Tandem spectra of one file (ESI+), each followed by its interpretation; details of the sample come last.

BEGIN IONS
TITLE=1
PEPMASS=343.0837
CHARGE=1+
71.0490 35 C4H7O+
109.0282 11 C6H5O2+
115.0210 14 C5H7OS+
139.0210 13 C7H7OS+
141.0365 34 C7H9OS+
143.0158 17 C6H7O2S+
161.0263 8 C6H9O3S+
167.0157 34 C8H7O2S+
181.0315 18 C9H9O2S+
185.0263 26 C8H9O3S+
209.0262 98 C10H9O3S+
213.0211 14 C9H9O4S+
227.0368 22 C10H11O4S+
261.0574 34 C14H13O3S+
273.0423 9 C11H13O6S+
279.0679 77 C14H15O4S+
280.2628 24
297.0782 100 C14H17O5S+
298.0814 9
298.2730 11
326.2678 9
343.0836 19 C15H19O7S+ (precursor)
END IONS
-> C15H19O7S+; most likely C15H18O7S as [M+H]+. No structure assigned. Confidence 0.96. Retention 5.1 min.

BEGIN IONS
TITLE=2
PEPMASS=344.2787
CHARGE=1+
58.0653 4 C3H8N+
81.0697 3
85.1010 6 C6H13+
88.0391 29 C3H6NO2+
95.0853 5 C7H11+
113.0958 10 C7H13O+
135.1166 4
241.2156 10 C15H29O2+
245.2258 2
280.2628 100 C18H34NO+
281.2685 9
282.2784 11 C18H36NO+
291.2313 3
298.0817 2
298.2733 48 C18H36NO2+
299.2766 5
326.2680 38 C19H36NO3+
327.2713 4
344.2785 49 C19H38NO4+ (precursor)
END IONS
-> Ion formula C19H38NO4+; adduct and structure open. Confidence 1.00. Retention 5.1 min.

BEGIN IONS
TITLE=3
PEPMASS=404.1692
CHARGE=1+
81.0698 15 C6H9+
93.0697 14 C7H9+
95.0854 12 C7H11+
107.0853 12 C8H11+
119.0727 19 C8H9N+•
119.0854 16 C9H11+
120.0807 18 C8H10N+
133.1010 14 C10H13+
138.0912 15 C8H12NO+
150.0909 19 C9H12NO+
168.1015 17 C9H14NO2+
181.0491 15 C9H9O4+
202.0859 25 C12H12NO2+
210.0751 11 C10H12NO4+
211.0828 47 C10H13NO4+•
244.0965 14 C14H14NO3+
314.1380 100 C18H20NO4+
315.1415 12
358.1638 83 C20H24NO5+
360.1435 19 C19H22NO6+
369.2027 34
404.1648 21 C21H26NO7+ (precursor)
END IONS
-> C21H26NO7+; most likely C21H25NO7 as [M+H]+. No structure assigned. Confidence 0.84. Retention 5.0 min.

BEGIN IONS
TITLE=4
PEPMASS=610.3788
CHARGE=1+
70.0650 17 C4H8N+
100.1118 100 C6H14N+
141.0655 17 C6H9N2O2+
159.0760 14 C6H11N2O3+
166.1223 9 C10H16NO+
184.1328 12 C10H18NO2+
194.1172 55 C11H16NO2+
212.1276 17 C11H18NO3+
224.1640 9 C13H22NO2+
227.1384 13 C11H19N2O3+
255.1336 15 C12H19N2O4+
273.1440 10 C12H21N2O5+
283.1648 9 C14H23N2O4+
352.1856 25 C17H26N3O5+
368.2535 17 C19H34N3O4+
437.2746 8 C22H37N4O5+
455.2850 38 C22H39N4O6+
465.2693 47 C23H37N4O6+
483.2799 21 C23H39N4O7+
582.3845 27 C29H52N5O7+
592.3693 13 C30H50N5O7+
610.3792 48 C30H52N5O8+ (precursor)
END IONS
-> C30H52N5O8+; most likely C30H51N5O8 as [M+H]+. No structure assigned. Likely class: Peptidomimetics. Confidence 0.95. Retention 5.3 min.

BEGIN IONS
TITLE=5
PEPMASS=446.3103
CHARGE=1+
67.0543 5 C5H7+
81.0697 11 C6H9+
88.0391 45 C3H6NO2+
95.0853 13 C7H11+
107.0853 5 C8H11+
109.1010 10 C8H13+
121.1009 5 C9H13+
123.1166 5 C9H15+
135.1166 6 C10H15+
262.2523 71 C18H32N+
263.2566 7
280.2629 70 C18H34NO+
281.2662 8
308.2576 51 C19H34NO2+
309.2611 6
326.2681 100 C19H36NO3+
327.2714 13
340.2837 8 C20H38NO3+
368.2785 10 C21H38NO4+
386.2891 56 C21H40NO5+
387.2925 7
446.3101 43 C23H44NO7+ (precursor)
END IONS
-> C23H44NO7+; most likely C23H43NO7 as [M+H]+. No structure assigned. Confidence 0.78. Retention 5.1 min.

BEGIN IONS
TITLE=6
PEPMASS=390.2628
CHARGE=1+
109.1011 11 C8H13+
113.0595 75 C6H9O2+
149.0231 56 C8H5O3+
177.0883 14
183.1166 9 C14H15+
209.1320 22 C16H17+
221.1338 9
223.1477 50
225.1633 66 C17H21+
249.1634 20
251.1789 66
261.1637 10 C20H21+
263.1789 64 C20H23+
264.1861 36 C20H24+•
279.1740 14 C20H23O+
281.1536 10
281.1895 39 C20H25O+
291.2100 23 C22H27+
319.2047 27 C23H27O+
337.2155 100 C23H29O2+
338.2186 14
355.2247 12
END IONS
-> C23H36NO4+; most likely C23H32O4 as [M+NH4]+. No structure assigned. Confidence 0.98. Retention 5.4 min.

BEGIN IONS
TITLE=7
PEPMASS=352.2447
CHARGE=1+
69.0335 4 C4H5O+
74.0962 1 C4H12N+
95.0854 1 C7H11+
107.0854 1
165.0543 6
177.0886 1
213.1246 5
215.0101 4
223.1471 1
277.2133 20 C16H30NaO2+
278.2168 2
279.0926 1
285.0519 3
288.2292 1 C17H31NNaO+
290.2448 19 C17H33NNaO+
291.2504 2
306.2398 1
308.2566 1
316.2238 5
317.2048 2
334.2345 6 C18H33NNaO3+
352.2450 100 C18H35NNaO4+ (precursor)
END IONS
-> C18H35NNaO4+; most likely C18H35NO4 as [M+Na]+. No structure assigned. Confidence 0.99. Retention 5.0 min.

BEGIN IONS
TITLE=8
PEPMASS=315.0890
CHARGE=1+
69.0344 8
71.0500 10
81.0707 3
95.0854 4
153.0543 4
155.0157 7 C7H7O2S+
163.0725 4
173.0264 26 C7H9O3S+
177.0883 4
181.0316 11 C9H9O2S+
191.0699 5 C11H11O3+
199.0419 100 C9H11O3S+
200.0453 6
205.0856 3
209.0802 5 C11H13O4+
223.0957 7 C12H15O4+
227.0368 5 C10H11O4S+
250.2524 3
251.0733 6 C13H15O3S+
255.0679 4 C12H15O4S+
269.0837 32 C13H17O4S+
297.0778 4
END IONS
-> C14H19O6S+; most likely C14H18O6S as [M+H]+. No structure assigned. Confidence 0.96. Retention 5.2 min.

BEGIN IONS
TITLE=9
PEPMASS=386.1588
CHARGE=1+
81.0696 5 C6H9+
91.0540 8 C7H7+
93.0697 5 C7H9+
95.0853 5 C7H11+
103.0540 10 C8H7+
105.0697 14 C8H9+
107.0489 5 C7H7O+
120.0805 100 C8H10N+
121.0646 6 C8H9O+
131.0489 14 C9H7O+
149.0594 10 C9H9O2+
166.0859 28 C9H12NO2+
177.0543 16 C10H9O3+
214.1222 13 C14H16NO+
221.0803 14 C12H13O4+
260.1276 14 C15H18NO3+
268.1328 9 C17H18NO2+
296.1274 53 C18H18NO3+
297.1303 6
340.1533 15 C20H22NO4+
342.1326 21 C19H20NO5+
386.1588 96 C21H24NO6+ (precursor)
END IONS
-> Ion formula C21H24NO6+; adduct and structure open. Likely class: Carboxylic acids and derivatives. Confidence 0.98. Retention 5.1 min.

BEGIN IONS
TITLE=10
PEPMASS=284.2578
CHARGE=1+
57.0700 3 C4H9+
67.0542 2 C5H7+
69.0699 2 C5H9+
70.0651 5 C4H8N+
79.0540 2 C6H7+
81.0697 5 C6H9+
83.0853 2 C6H11+
85.1010 14 C6H13+
93.0697 4 C7H9+
95.0853 6 C7H11+
97.0646 2 C6H9O+
105.0696 2 C8H9+
107.0854 2 C8H11+
109.1009 3 C8H13+
113.0958 16 C7H13O+
119.0854 2 C9H11+
121.1009 8 C9H13+
135.1166 2 C10H15+
231.2103 2 C17H27+
266.2473 34 C17H32NO+
267.2520 3
284.2578 100 C17H34NO2+ (precursor)
END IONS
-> C17H34NO2+; most likely C17H33NO2 as [M+H]+. No structure assigned. Confidence 0.96. Retention 5.3 min.
Candidates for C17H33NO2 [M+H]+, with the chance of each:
- CCCCCCC(=O)CCCCC1CCC(O)C(C)N1 (in silico): 12%
- something else: 88%

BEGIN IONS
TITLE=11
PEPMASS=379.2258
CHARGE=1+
93.0697 50 C7H9+
95.0853 28 C7H11+
107.0853 37 C8H11+
121.0645 32 C8H9O+
145.1008 48 C11H13+
171.1165 33 C13H15+
183.1164 29 C14H15+
197.1321 42 C15H17+
201.1270 59 C14H17O+
209.1320 40 C16H17+
223.1476 43 C17H19+
239.1427 37 C17H19O+
247.1477 48 C19H19+
249.1634 34 C19H21+
265.1583 30 C19H21O+
267.1735 35 C19H23O+
280.1811 34 C20H24O+•
293.1534 35 C20H21O2+
315.2100 65 C24H27+
333.2202 78 C24H29O+
361.2151 71 C25H29O2+
379.2252 100 C25H31O3+ (precursor)
END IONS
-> Tentative composition C25H31O3+. Confidence 0.63. Retention 5.0 min.

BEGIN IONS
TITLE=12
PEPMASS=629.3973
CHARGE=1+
159.0416 3
163.0723 6
169.0468 1
177.0879 6
207.0984 5
227.0525 1
239.1244 5
243.0466 1 C6H7N6O5+
283.1504 3
372.2243 2
391.2666 1
394.1224 3
395.1298 5
396.1356 1
399.2356 1
407.2537 1
425.2653 11 C25H38NaO4+
426.2686 2
601.3295 2
601.4038 9 C30H54N6NaO5+
602.4165 1
629.4014 100 C31H54N6NaO6+ (precursor)
END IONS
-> C31H54N6NaO6+; most likely C31H54N6O6 as [M+Na]+. No structure assigned. Another ion of the same compound would help confirm this. Confidence 0.92. Retention 5.3 min.

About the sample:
Source: Alternaria
Instrument: Q Exactive
Preparation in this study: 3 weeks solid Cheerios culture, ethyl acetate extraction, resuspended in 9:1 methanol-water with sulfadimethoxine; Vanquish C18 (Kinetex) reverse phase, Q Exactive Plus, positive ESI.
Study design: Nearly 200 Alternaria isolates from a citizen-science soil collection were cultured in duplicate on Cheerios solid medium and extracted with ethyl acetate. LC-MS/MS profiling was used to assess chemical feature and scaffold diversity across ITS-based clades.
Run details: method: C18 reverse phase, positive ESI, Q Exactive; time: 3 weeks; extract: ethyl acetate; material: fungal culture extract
Dataset: Chemical and Genetic Fungal Diversity
Tags: LCMS, ALTERNARIA
